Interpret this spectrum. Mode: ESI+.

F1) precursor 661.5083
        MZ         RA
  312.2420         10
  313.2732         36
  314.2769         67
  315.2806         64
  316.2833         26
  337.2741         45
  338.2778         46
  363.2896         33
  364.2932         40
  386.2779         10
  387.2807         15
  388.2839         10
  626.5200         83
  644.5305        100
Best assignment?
No annotation. Observed at 7.4 min.

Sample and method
Organism: Mus musculus
Study design: Untargeted lipidomics compares hepatic lipid profiles of wild type and knockout mice fed a high fat diet for 10 weeks. Each sample pooled liver tissue from three mice of the same group.
Method: QTOF positive mode
Material: liver
Medium: high fat diet for 10 weeks
Genotype: wild type
Dataset: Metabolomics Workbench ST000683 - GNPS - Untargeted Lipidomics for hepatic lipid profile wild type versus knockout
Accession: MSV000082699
